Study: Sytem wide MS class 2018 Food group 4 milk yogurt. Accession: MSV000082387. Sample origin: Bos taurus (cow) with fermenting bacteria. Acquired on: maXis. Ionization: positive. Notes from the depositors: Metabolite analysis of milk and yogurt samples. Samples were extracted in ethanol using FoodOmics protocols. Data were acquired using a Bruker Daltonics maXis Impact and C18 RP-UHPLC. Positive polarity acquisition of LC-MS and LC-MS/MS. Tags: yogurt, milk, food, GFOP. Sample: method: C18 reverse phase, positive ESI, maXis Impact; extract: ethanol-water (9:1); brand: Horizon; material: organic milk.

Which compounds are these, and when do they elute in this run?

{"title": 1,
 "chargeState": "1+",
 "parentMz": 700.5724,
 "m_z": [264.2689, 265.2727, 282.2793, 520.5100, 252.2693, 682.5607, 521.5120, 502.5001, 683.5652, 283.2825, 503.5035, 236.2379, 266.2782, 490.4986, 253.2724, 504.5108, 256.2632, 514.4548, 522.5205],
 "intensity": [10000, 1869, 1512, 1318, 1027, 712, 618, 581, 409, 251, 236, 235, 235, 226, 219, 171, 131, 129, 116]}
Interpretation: HexCer 18:1;O2/16:0, C40H77NO8, [M+H]+; hexosylceramide by its class-specific fragments. Eluted at 10.4 min.
Peak assignments: 520.5100 C34H66NO2+; 502.5001 C34H64NO+; 282.2793 C18H36NO+; 264.2689 C18H34N+; 252.2693 C17H34N+

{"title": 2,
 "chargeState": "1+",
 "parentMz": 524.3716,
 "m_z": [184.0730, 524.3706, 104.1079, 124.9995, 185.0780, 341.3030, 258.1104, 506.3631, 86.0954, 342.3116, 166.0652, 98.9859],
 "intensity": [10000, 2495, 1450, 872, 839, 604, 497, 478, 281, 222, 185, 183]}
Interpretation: Level 3: LPC 18:0 | C26H54NO7P | [M+H]+. Eluted at 7.6 min.
Peak assignments: 524.3706 precursor; 506.3631 C26H53NO6P+; 258.1104 C8H21NO6P+; 184.0730 C5H15NO4P+; 124.9995 C2H6O4P+; 104.1079 C5H14NO+

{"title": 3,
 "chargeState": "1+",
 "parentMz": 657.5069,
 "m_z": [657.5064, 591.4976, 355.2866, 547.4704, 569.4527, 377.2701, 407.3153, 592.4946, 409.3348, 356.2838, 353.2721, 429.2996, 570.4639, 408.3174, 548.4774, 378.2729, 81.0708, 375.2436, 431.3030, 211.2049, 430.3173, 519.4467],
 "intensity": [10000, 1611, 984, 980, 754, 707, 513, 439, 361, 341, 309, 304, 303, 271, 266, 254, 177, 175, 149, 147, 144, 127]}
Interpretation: Ion C39H70NaO6+, likely [M+Na]+ of C39H70O6; structure open. Likely class: Glycerolipids. (p = 0.93). Eluted at 12.5 min.
Peak assignments: 657.5064 precursor; 591.4976 C35H68NaO5+; 547.4704 C33H64NaO4+; 429.2996 C25H42NaO4+; 377.2701 C23H37O4+; 355.2866 C21H39O4+; 81.0708 C6H9+

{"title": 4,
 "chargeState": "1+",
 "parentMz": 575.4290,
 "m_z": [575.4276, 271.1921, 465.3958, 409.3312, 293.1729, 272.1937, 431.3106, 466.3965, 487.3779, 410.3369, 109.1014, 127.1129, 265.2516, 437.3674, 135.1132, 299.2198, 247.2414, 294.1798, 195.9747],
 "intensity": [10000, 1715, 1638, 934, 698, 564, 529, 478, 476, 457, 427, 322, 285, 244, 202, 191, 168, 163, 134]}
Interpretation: Ion C33H60NaO6+, likely [M+Na]+ of C33H60O6; structure open. Likely class: Glycerolipids. (p = 0.98). Eluted at 11.3 min.
Peak assignments: 575.4276 precursor; 465.3958 C29H53O4+; 299.2198 C15H32NaO4+; 293.1729 C15H26NaO4+; 271.1921 C15H27O4+; 265.2516 C16H34NaO+; 127.1129 C8H15O+; 109.1014 C8H13+

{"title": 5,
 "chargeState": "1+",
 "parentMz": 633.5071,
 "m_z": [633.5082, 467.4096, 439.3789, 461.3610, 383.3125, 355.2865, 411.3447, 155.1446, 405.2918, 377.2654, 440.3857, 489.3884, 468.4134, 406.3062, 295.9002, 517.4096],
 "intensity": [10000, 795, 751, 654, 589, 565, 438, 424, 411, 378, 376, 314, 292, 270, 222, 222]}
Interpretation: Best ion formula, uncertain: C37H70NaO6+. Eluted at 13.1 min.
Peak assignments: 633.5082 precursor; 461.3610 C27H50NaO4+; 439.3789 C27H51O4+; 411.3447 C23H48NaO4+; 355.2865 C21H39O4+

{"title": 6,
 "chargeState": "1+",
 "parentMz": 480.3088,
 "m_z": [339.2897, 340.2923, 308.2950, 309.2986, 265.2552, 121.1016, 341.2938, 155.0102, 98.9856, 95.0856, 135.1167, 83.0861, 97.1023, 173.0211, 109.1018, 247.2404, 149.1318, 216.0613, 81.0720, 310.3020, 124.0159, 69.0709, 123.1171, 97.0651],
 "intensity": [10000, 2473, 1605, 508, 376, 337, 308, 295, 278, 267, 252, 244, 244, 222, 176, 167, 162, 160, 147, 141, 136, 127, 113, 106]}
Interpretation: Level 3: LPE 18:1 | C23H46NO7P | [M+H]+. The chain is known only by its carbons and double bonds. Eluted at 7.1 min.
Peak assignments: 339.2897 C21H39O3+; 308.2950 C20H38NO+

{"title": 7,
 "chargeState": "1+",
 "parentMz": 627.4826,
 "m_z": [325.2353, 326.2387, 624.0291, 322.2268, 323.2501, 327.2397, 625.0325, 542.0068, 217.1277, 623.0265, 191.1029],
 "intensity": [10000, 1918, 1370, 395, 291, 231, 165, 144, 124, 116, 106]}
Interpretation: The ion is C34H68NaO8+. (p = 0.93). Eluted at 7.7 min.
Peak assignments: 325.2353 C17H34NaO4+

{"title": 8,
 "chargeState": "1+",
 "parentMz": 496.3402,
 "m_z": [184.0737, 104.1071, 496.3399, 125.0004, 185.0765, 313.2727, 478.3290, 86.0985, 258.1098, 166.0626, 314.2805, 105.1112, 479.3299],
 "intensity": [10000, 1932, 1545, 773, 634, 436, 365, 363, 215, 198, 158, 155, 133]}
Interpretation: lysophosphatidylcholine; LPC 16:0; C24H50NO7P; [M+H]+. Eluted at 7.0 min.
Peak assignments: 496.3399 precursor; 184.0737 C5H15NO4P+; 125.0004 C2H6O4P+; 104.1071 C5H14NO+

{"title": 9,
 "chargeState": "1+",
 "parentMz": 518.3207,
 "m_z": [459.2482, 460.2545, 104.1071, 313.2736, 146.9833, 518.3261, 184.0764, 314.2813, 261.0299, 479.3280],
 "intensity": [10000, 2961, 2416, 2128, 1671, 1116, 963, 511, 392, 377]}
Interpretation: Lipid LPC 16:0 (C24H50NO7P, [M+Na]+); chains and positions are not fixed. (p = 0.96). Eluted at 7.0 min.
Peak assignments: 518.3261 precursor; 459.2482 C21H41NaO7P+; 313.2736 C19H37O3+; 184.0764 C12H10NO+; 104.1071 C5H14NO+

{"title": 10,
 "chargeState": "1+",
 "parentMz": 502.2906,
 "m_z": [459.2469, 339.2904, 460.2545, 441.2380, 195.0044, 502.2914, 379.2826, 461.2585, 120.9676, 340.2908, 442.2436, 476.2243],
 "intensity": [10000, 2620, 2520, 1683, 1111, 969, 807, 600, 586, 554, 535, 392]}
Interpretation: Lipid LPE 18:1 (C23H46NO7P, [M+Na]+), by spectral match. Double-bond position and branching are not determined. Belongs to lysophosphatidylethanolamine. Eluted at 7.1 min.
Peak assignments: 502.2914 precursor; 441.2380 C21H39NaO6P+; 379.2826 C21H40NaO4+; 339.2904 C21H39O3+; 195.0044 C3H9NaO6P+

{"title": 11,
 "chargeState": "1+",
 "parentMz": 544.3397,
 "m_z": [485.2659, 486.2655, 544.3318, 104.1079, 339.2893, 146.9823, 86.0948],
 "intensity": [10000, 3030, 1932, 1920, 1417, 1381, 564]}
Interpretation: Ion C26H52NNaO7P+, likely [M+Na]+ of C26H52NO7P; structure open. Likely class: Glycerophospholipids. (p = 0.98). Eluted at 7.2 min.
Peak assignments: 485.2659 C23H43NaO7P+; 339.2893 C21H39O3+; 146.9823 C2H5NaO4P+; 104.1079 C5H14NO+

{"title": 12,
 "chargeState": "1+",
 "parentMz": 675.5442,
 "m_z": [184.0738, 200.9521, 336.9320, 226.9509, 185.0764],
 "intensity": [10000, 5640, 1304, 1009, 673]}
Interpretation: [M+H]+ of SM 32:1;O2, C37H75N2O6P (rule-based lipid annotation). Sum composition; the individual chains are not resolved. Eluted at 13.1 min.
Peak assignments: 184.0738 C5H15NO4P+

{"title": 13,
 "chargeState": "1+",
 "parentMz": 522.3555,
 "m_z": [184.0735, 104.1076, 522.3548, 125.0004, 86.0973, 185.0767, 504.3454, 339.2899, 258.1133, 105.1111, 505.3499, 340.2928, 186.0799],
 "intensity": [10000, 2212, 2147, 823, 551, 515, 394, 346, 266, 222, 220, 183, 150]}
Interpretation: Level 3: LPC 18:1 | C26H52NO7P | [M+H]+. Double-bond position and branching are not determined. Eluted at 7.2 min.
Peak assignments: 522.3548 precursor; 184.0735 C5H15NO4P+; 125.0004 C2H6O4P+; 104.1076 C5H14NO+; 86.0973 C5H12N+

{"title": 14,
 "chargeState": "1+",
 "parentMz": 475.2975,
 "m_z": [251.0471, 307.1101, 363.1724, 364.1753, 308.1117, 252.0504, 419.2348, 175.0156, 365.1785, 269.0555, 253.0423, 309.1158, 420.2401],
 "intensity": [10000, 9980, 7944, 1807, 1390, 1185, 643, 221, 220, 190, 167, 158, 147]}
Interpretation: Ion C28H44O4P+, likely [M+H]+ of C28H43O4P; structure open. Likely class: Organic phosphoric acids and derivatives. (p = 0.90). Eluted at 8.2 min.
Peak assignments: 419.2348 C24H36O4P+; 363.1724 C20H28O4P+; 307.1101 C16H20O4P+; 251.0471 C12H12O4P+
Chance of each structure for C28H43O4P [M+H]+: bis(2,4-ditert-butylphenyl) hydrogen phosphate, CC(C)(C)c1ccc(OP(=O)(O)Oc2ccc(C(C)(C)C)cc2C(C)(C)C)c(C(C)(C)C)c1 30%; bis(2,6-ditert-butylphenyl) hydrogen phosphate, CC(C)(C)c1cccc(C(C)(C)C)c1OP(=O)(O)Oc1c(C(C)(C)C)cccc1C(C)(C)C 7%; CC(C)(C)CC(C)(C)c1ccc(OP(=O)(O)Oc2ccc(C(C)(C)CC(C)(C)C)cc2)cc1 4%; bis(3,5-ditert-butylphenyl) hydrogen phosphate, CC(C)(C)c1cc(OP(=O)(O)Oc2cc(C(C)(C)C)cc(C(C)(C)C)c2)cc(C(C)(C)C)c1 3%; none of these 56%

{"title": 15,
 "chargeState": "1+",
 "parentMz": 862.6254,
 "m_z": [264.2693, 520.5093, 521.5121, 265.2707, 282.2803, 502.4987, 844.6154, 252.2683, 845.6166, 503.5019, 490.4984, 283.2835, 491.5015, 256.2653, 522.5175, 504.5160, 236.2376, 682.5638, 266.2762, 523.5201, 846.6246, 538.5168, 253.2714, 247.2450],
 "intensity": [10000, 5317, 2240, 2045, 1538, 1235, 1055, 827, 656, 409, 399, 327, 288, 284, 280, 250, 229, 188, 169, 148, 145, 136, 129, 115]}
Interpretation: C46H87NO13, seen as [M+H]+: Hex2Cer 18:1;O2/16:0. (dihexosylceramide). Eluted at 10.0 min.
Peak assignments: 844.6154 C46H86NO12+; 682.5638 C40H76NO7+; 520.5093 C34H66NO2+; 504.5160 C34H66NO+; 502.4987 C34H64NO+; 490.4984 C33H64NO+; 282.2803 C18H36NO+; 264.2693 C18H34N+; 252.2683 C17H34N+

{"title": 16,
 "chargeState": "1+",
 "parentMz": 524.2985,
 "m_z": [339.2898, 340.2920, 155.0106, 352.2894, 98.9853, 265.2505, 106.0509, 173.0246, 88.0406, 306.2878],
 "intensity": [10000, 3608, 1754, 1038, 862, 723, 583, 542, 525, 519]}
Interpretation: The ion is C24H47NO9P+. Likely class: Glycerophospholipids. (p = 1.00). Eluted at 7.0 min.
Peak assignments: 339.2898 C21H39O3+; 155.0106 C3H8O5P+; 106.0509 C3H8NO3+; 98.9853 H4O4P+; 88.0406 C3H6NO2+

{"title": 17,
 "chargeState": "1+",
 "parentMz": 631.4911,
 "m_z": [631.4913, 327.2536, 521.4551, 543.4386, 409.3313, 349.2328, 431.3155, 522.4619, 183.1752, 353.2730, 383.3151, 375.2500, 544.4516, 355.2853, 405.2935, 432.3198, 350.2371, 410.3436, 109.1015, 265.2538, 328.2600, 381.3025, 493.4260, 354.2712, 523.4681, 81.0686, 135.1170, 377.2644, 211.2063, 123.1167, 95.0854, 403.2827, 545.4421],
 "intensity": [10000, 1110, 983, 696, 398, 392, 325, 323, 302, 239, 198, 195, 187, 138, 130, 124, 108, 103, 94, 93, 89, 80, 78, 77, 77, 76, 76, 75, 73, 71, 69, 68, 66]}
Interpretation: Ion C37H68NaO6+, likely [M+Na]+ of C37H68O6; structure open. Likely class: Glycerolipids. (p = 0.99). Eluted at 12.4 min.
Peak assignments: 631.4913 precursor; 544.4516 C35H60O4+•; 543.4386 C33H60NaO4+; 521.4551 C31H62NaO4+; 431.3155 C25H44NaO4+; 403.2827 C23H40NaO4+; 383.3151 C21H44NaO4+; 355.2853 C21H39O4+; 327.2536 C19H35O4+; 265.2538 C18H33O+; 211.2063 C14H27O+; 183.1752 C12H23O+; 135.1170 C10H15+; 123.1167 C9H15+; 109.1015 C8H13+; 95.0854 C7H11+
